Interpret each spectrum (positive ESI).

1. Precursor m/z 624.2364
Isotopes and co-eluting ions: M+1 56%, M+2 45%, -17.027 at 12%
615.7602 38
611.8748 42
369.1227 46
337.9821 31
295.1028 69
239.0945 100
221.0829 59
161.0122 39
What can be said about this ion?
Unknown. RT 228 s. Energy setting: 23.

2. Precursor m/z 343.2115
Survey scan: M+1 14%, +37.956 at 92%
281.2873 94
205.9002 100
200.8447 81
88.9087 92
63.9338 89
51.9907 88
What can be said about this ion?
No confident match or formula. RT 226 s. Energy setting: 23.

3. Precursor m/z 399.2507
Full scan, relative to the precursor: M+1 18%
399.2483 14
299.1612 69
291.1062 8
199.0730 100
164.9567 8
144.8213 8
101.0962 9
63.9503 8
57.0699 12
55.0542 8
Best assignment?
Level 2: Tri(butoxyethyl)phosphate | C18H39O7P | [M+H]+ | CCCCOCCOP(=O)(OCCOCCCC)OCCOCCCC A positional isomer or stereoisomer could give the same spectrum. Class: Organic acids and derivatives > Organic phosphoric acids and derivatives. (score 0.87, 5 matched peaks). RT 221 s. Energy setting: 23.
Fragment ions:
55.0542 C4H7+
57.0699 C4H9+ from *CCCC
101.0962 C6H13O+ from *CCOCCCC
199.0730 C6H16O5P+
299.1612 C12H28O6P+ from *OP(=O)(OCCOCCCC)OCCOCCCC
399.2483 C18H40O7P+ (precursor)

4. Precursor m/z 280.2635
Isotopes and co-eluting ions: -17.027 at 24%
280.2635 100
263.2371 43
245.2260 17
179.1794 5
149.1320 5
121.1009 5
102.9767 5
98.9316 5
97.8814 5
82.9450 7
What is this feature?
The ion is C18H34NO+. May be an in-source fragment. RT 216 s. Energy setting: 23.
Fragment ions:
121.1009 C9H13+ loss of C9H21NO
149.1320 C11H17+ loss of C7H17NO
179.1794 C13H23+ loss of C5H11NO
245.2260 C18H29+ loss of H2O + NH3
263.2371 C18H31O+ loss of NH3
280.2635 C18H34NO+ (precursor)

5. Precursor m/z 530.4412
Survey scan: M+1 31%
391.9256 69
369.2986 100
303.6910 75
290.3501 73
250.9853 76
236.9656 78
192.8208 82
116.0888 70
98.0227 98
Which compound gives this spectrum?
Unassigned. RT 239 s. Energy setting: 23.

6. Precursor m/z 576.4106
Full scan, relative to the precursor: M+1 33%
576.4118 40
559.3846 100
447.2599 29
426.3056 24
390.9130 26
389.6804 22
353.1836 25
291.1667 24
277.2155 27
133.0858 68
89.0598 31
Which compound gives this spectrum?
The ion is C30H58NO9+. RT 215 s. Energy setting: 23.
Fragment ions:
89.0598 C4H9O2+
133.0858 C6H13O3+
277.2155 C18H29O2+
426.3056 C20H44NO8+ loss of C10H14O
447.2599 C22H39O9+ loss of C8H19N
559.3846 C30H55O9+ loss of NH3
576.4118 C30H58NO9+ (precursor)

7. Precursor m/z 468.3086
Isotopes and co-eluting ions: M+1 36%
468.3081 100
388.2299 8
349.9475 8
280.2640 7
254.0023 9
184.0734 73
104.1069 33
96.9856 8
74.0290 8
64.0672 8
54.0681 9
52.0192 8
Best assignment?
LPC 14:0, C22H46NO7P, [M+H]+; lysophosphatidylcholine by its class-specific fragments. RT 219 s. Energy setting: 23.
Fragment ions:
104.1069 C5H14NO+
184.0734 C5H15NO4P+
280.2640 C18H34NO+ loss of C4H13O6P
468.3081 C22H47NO7P+ (precursor)

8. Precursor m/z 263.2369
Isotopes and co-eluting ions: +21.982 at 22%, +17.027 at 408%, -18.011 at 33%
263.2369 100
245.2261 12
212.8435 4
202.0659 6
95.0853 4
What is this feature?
The ion is C18H31O+. RT 232 s. Energy setting: 23.
Ranked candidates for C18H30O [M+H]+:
CCCCC1=CCCC2(C)CCC3CC12OC3(C)C, p=0.26
tetracyclo[8.7.1.02,7.011,15]octadecan-5-ol, OC1CCC2C(CCC3CC2CCC2CCCC23)C1, p=0.03
other, p=0.71
Fragment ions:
95.0853 C7H11+ loss of C11H20O
245.2261 C18H29+ loss of H2O
263.2369 C18H31O+ (precursor)

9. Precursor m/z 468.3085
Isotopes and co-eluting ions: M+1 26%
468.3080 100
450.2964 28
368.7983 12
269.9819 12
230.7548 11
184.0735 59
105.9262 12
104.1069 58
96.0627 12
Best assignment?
LPC 14:0, C22H46NO7P, [M+H]+; lysophosphatidylcholine by its class-specific fragments. The spectrum gives chain length, not branching or attachment site. RT 230 s. Energy setting: 23.
Fragment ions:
104.1069 C5H14NO+
184.0735 C5H15NO4P+
450.2964 C22H45NO6P+ loss of H2O
468.3080 C22H47NO7P+ (precursor)

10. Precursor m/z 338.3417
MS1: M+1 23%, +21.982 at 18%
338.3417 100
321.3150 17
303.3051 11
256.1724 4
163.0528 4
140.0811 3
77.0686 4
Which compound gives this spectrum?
The ion is C22H44NO+. RT 235 s. Energy setting: 23.
Fragment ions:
303.3051 C22H39+ loss of H2O + NH3
321.3150 C22H41O+ loss of NH3
338.3417 C22H44NO+ (precursor)

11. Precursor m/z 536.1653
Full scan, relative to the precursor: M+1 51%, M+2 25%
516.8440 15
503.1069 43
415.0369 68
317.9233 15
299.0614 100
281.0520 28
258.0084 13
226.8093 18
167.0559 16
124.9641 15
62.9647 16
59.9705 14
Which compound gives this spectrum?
No confident match or formula. RT 212 s. Energy setting: 23.

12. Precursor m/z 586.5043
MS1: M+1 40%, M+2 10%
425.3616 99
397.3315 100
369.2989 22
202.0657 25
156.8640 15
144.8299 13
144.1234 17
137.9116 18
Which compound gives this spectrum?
C34H68NO6+; most likely C34H64O6 as [M+NH4]+. No structure assigned. Likely class: Glycerolipids. RT 241 s. Energy setting: 23.
Fragment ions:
369.2989 C22H41O4+
397.3315 C24H45O4+ loss of C10H23NO2
425.3616 C26H49O4+ loss of C8H19NO2

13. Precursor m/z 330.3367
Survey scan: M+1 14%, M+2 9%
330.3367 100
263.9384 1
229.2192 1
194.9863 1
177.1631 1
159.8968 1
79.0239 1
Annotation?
Unassigned. RT 232 s. Energy setting: 23.

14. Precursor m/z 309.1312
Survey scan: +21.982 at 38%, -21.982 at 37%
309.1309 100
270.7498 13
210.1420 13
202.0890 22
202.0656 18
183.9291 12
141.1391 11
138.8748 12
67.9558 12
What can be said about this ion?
No confident match or formula. RT 212 s. Energy setting: 23.

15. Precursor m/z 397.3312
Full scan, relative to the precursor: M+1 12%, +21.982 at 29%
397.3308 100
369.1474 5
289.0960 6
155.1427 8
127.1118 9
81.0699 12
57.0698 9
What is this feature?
The ion is C24H45O4+. May be an in-source fragment. RT 235 s. Energy setting: 23.
Fragment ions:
57.0698 C4H9+
81.0699 C6H9+
127.1118 C8H15O+
155.1427 C10H19O+
397.3308 C24H45O4+ (precursor)

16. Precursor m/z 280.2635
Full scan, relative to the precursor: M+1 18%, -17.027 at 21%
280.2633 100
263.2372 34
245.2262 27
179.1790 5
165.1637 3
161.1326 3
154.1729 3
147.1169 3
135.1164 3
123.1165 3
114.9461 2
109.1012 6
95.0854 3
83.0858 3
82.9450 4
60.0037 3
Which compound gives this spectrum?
The ion is C18H34NO+. RT 227 s. Energy setting: 23.
Fragment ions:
83.0858 C6H11+ loss of C12H23NO
95.0854 C7H11+ loss of C11H23NO
109.1012 C8H13+ loss of C10H21NO
123.1165 C9H15+ loss of C9H19NO
135.1164 C10H15+ loss of C8H19NO
147.1169 C11H15+ loss of C7H19NO
165.1637 C12H21+ loss of C6H13NO
179.1790 C13H23+ loss of C5H11NO
245.2262 C18H29+ loss of H2O + NH3
263.2372 C18H31O+ loss of NH3
280.2633 C18H34NO+ (precursor)

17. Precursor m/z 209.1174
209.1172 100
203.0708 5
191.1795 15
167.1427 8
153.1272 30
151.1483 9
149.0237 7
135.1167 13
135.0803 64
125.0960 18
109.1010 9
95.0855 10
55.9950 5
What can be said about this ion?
The ion is C12H17O3+. RT 214 s. Energy setting: 23.
Fragment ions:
95.0855 C7H11+ loss of C5H6O3
109.1010 C8H13+ loss of C4H4O3
125.0960 C8H13O+ loss of C4H4O2
135.0803 C9H11O+ loss of C3H6O2
135.1167 C10H15+ loss of C2H2O3
153.1272 C10H17O+ loss of C2O2
209.1172 C12H17O3+ (precursor)

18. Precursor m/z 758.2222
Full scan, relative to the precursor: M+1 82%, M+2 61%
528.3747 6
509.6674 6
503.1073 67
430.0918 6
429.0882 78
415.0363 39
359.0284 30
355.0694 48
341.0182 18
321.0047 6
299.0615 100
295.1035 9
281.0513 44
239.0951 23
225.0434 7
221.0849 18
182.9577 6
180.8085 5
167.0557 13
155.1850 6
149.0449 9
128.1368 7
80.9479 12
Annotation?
Unknown. RT 215 s. Energy setting: 23.

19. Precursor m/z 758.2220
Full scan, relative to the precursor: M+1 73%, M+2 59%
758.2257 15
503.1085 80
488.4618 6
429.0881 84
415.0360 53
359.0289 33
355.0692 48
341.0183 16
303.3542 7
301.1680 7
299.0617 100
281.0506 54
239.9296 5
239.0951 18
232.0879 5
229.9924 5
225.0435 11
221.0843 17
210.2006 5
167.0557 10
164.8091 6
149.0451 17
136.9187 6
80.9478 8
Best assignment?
Not annotated. RT 225 s. Energy setting: 23.

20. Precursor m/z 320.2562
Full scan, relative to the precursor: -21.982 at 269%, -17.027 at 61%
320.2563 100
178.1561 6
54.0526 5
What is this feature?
The ion is C18H35NNaO2+. Another ion of the same compound would help confirm this. RT 218 s. Energy setting: 23.
Fragment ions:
178.1561 C10H21NNa+ loss of C8H14O2
320.2563 C18H35NNaO2+ (precursor)

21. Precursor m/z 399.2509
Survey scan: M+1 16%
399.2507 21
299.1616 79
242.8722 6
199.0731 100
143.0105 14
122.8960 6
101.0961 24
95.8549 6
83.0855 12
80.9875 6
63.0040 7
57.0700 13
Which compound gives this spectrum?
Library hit: Tri(butoxyethyl)phosphate; C18H39O7P; [M+H]+; CCCCOCCOP(=O)(OCCOCCCC)OCCOCCCC. Isomers are not excluded. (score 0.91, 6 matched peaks). RT 210 s. Energy setting: 23.
Fragment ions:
57.0700 C4H9+ from *CCCC
83.0855 C6H11+
101.0961 C6H13O+ from *CCOCCCC
143.0105 C2H8O5P+
199.0731 C6H16O5P+
299.1616 C12H28O6P+ from *OP(=O)(OCCOCCCC)OCCOCCCC
399.2507 C18H40O7P+ (precursor)

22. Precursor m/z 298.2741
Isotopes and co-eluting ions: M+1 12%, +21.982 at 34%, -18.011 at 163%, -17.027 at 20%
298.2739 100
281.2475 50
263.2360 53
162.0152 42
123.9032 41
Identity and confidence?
The ion is C18H36NO2+. RT 241 s. Energy setting: 23.
Fragment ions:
263.2360 C18H31O+ loss of H2O + NH3
281.2475 C18H33O2+ loss of NH3
298.2739 C18H36NO2+ (precursor)

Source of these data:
Species: Homo sapiens
Acquired on: Thermo Orbitrap Exploris 240
Strain: HFF-hTERT fibroblasts
Material: cultured fibroblast cells
Treatment: HCMV infection (TB40/E-GFP)
Time: 72 hours post infection
Sample: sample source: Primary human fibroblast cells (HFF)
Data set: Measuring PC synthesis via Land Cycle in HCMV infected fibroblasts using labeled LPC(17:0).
